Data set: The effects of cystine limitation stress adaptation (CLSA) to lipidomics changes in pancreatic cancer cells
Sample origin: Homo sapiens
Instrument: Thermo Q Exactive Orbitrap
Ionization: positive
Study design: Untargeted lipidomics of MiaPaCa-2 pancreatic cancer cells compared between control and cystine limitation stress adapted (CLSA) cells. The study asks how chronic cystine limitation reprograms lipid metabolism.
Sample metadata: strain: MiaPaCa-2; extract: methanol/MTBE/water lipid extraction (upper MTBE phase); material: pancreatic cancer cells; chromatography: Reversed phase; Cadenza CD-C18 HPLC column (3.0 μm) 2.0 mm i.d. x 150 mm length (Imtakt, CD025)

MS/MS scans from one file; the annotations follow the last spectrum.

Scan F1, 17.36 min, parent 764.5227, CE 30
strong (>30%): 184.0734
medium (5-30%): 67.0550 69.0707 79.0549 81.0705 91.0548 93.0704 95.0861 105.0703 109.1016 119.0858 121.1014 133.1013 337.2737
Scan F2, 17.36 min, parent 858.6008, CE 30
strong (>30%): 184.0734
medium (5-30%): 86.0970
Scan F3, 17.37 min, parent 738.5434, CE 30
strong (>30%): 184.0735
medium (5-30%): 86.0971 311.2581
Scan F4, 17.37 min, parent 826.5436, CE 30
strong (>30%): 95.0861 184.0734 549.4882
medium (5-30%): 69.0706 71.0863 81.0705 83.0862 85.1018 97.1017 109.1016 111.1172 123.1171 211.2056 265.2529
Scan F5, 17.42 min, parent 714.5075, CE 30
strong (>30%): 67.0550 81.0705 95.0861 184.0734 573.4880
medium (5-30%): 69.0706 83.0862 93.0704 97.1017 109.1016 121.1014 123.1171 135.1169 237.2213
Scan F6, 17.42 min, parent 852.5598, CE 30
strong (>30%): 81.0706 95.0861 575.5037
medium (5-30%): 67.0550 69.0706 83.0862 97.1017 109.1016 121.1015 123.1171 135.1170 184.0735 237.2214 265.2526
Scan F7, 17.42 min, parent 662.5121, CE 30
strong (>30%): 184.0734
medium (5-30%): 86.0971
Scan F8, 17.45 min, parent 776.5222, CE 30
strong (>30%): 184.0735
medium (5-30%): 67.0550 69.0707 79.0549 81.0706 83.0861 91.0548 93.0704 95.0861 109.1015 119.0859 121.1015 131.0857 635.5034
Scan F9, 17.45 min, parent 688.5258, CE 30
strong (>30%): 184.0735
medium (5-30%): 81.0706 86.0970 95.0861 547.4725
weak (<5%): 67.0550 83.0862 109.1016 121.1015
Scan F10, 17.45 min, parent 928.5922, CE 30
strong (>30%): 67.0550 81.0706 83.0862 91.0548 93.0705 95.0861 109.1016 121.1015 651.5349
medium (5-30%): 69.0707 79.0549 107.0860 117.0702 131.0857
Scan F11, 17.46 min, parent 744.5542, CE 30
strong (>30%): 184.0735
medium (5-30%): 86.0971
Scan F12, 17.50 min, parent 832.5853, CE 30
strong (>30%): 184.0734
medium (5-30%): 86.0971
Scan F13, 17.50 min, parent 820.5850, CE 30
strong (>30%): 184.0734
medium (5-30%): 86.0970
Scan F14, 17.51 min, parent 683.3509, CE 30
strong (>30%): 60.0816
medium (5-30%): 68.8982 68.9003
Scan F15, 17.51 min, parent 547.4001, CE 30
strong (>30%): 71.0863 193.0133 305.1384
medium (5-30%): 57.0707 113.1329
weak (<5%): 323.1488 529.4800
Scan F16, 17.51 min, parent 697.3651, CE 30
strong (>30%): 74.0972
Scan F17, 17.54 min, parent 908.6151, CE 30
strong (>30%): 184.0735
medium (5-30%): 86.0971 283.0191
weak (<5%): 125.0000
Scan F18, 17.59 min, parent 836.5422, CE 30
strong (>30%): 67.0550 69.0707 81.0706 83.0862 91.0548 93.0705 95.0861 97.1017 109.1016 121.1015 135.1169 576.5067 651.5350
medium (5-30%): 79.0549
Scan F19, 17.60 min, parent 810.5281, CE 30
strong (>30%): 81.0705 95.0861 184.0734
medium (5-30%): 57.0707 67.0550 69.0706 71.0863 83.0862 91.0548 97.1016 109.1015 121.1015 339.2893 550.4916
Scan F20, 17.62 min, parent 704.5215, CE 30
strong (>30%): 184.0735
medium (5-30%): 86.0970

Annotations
F1 (764.5227): The ion is C43H75NO8P+. Class: Glycerophospholipids.
Peaks:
  67.0550: C5H7+
  69.0707: C5H9+
  79.0549: C6H7+
  81.0705: C6H9+
  91.0548: C7H7+
  93.0704: C7H9+
  95.0861: C7H11+
  105.0703: C8H9+
  109.1016: C8H13+
  119.0858: C9H11+
  121.1014: C9H13+
  133.1013: C10H13+
  184.0734: C5H15NO4P+
  337.2737: C21H37O3+
F2 (858.6008): [M+H]+ of PC 42:8, C50H84NO8P (rule-based lipid annotation). Sum composition; the individual chains are not resolved.
Peaks:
  86.0970: C5H12N+
  184.0734: C5H15NO4P+
F3 (738.5434): Level 3: PC O-34:5 | C42H76NO7P | [M+H]+.
Peaks:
  86.0971: C5H12N+
  184.0735: C5H15NO4P+
  311.2581: C19H35O3+
F4 (826.5436): The ion is C41H81NO13P+. Class: Glycerophospholipids.
Peaks:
  69.0706: C5H9+
  71.0863: C5H11+
  81.0705: C6H9+
  83.0862: C6H11+
  85.1018: C6H13+
  95.0861: C7H11+
  97.1017: C7H13+
  109.1016: C8H13+
  111.1172: C8H15+
  123.1171: C9H15+
  184.0734: C5H15NO4P+
  211.2056: C14H27O+
  265.2529: C18H33O+
  549.4882: C35H65O4+
F5 (714.5075): The ion is C39H73NO8P+. Class: Glycerophospholipids.
Peaks:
  67.0550: C5H7+
  69.0706: C5H9+
  81.0705: C6H9+
  83.0862: C6H11+
  93.0704: C7H9+
  95.0861: C7H11+
  97.1017: C7H13+
  109.1016: C8H13+
  121.1014: C9H13+
  123.1171: C9H15+
  135.1169: C10H15+
  184.0734: C5H15NO4P+
  237.2213: C16H29O+
  573.4880: C37H65O4+ loss of C2H8NO4P
F6 (852.5598): PI 34:2, C43H79O13P, [M+NH4]+; phosphatidylinositol by its class-specific fragments.
Peaks:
  67.0550: C5H7+
  69.0706: C5H9+
  81.0706: C6H9+
  83.0862: C6H11+
  95.0861: C7H11+
  97.1017: C7H13+
  109.1016: C8H13+
  121.1015: C9H13+
  123.1171: C9H15+
  135.1170: C10H15+
  237.2214: C16H29O+
  265.2526: C18H33O+
  575.5037: C37H67O4+
F7 (662.5121): Ion C36H73NO7P+, likely [M+H]+ of C36H72NO7P; structure open. Class: Glycerophospholipids.
Peaks:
  86.0971: C5H12N+
  184.0734: C5H15NO4P+
F8 (776.5222): The ion is C44H75NO8P+. Class: Glycerophospholipids.
Peaks:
  67.0550: C5H7+
  69.0707: C5H9+
  79.0549: C6H7+
  81.0706: C6H9+
  83.0861: C6H11+
  91.0548: C7H7+
  93.0704: C7H9+
  95.0861: C7H11+
  109.1015: C8H13+
  119.0859: C9H11+
  121.1015: C9H13+
  131.0857: C10H11+
  184.0735: C5H15NO4P+
  635.5034: C42H67O4+ loss of C2H8NO4P
F9 (688.5258): ether phosphatidylcholine; PC O-30:2; C38H74NO7P; [M+H]+.
Peaks:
  81.0706: C6H9+
  86.0970: C5H12N+
  95.0861: C7H11+
  184.0735: C5H15NO4P+
  547.4725: C35H63O4+ loss of C3H12NO3P
F10 (928.5922): phosphatidylinositol; PI 40:6; C49H83O13P; [M+NH4]+. Sum composition; the individual chains are not resolved.
Peaks:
  67.0550: C5H7+
  69.0707: C5H9+
  79.0549: C6H7+
  81.0706: C6H9+
  83.0862: C6H11+
  91.0548: C7H7+
  93.0705: C7H9+
  95.0861: C7H11+
  107.0860: C8H11+
  109.1016: C8H13+
  117.0702: C9H9+
  121.1015: C9H13+
  131.0857: C10H11+
F11 (744.5542): Ion C41H79NO8P+, likely [M+H]+ of C41H78NO8P; structure open. Class: Glycerophospholipids.
Peaks:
  86.0971: C5H12N+
  184.0735: C5H15NO4P+
F12 (832.5853): Ion C48H83NO8P+, likely [M+H]+ of C48H82NO8P; structure open. Class: Glycerophospholipids.
Peaks:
  86.0971: C5H12N+
  184.0734: C5H15NO4P+
F13 (820.5850): Ion C47H83NO8P+, likely [M+H]+ of C47H82NO8P; structure open. Class: Glycerophospholipids.
Peaks:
  86.0970: C5H12N+
  184.0734: C5H15NO4P+
F14 (683.3509): Unknown.
F15 (547.4001): The ion is C33H55O6+. Class: Benzene and substituted derivatives.
Peaks:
  57.0707: C4H9+
  71.0863: C5H11+
  113.1329: C8H17+
  193.0133: C9H5O5+
  305.1384: C17H21O5+
F16 (697.3651): Not annotated.
F17 (908.6151): [M+H]+ of PC 46:11, C54H86NO8P (rule-based lipid annotation).
Peaks:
  86.0971: C5H12N+
  184.0735: C5H15NO4P+
F18 (836.5422): Lipid: PS 40:6 (C46H78NO10P, [M+H]+).
Peaks:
  67.0550: C5H7+
  69.0707: C5H9+
  79.0549: C6H7+
  81.0706: C6H9+
  83.0862: C6H11+
  91.0548: C7H7+
  93.0705: C7H9+
  95.0861: C7H11+
  97.1017: C7H13+
  109.1016: C8H13+
  121.1015: C9H13+
  135.1169: C10H15+
F19 (810.5281): Ion C44H77NO10P+, likely [M+H]+ of C44H76NO10P; structure open. Class: Glycerophospholipids.
Peaks:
  57.0707: C4H9+
  67.0550: C5H7+
  69.0706: C5H9+
  71.0863: C5H11+
  81.0705: C6H9+
  83.0862: C6H11+
  91.0548: C7H7+
  95.0861: C7H11+
  97.1016: C7H13+
  109.1015: C8H13+
  121.1015: C9H13+
  184.0734: C5H15NO4P+
  339.2893: C21H39O3+
F20 (704.5215): Fragments are those of a phosphatidylcholine. Mass fits PC 30:1, C38H74NO8P, as [M+H]+.
Peaks:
  86.0970: C5H12N+
  184.0735: C5H15NO4P+
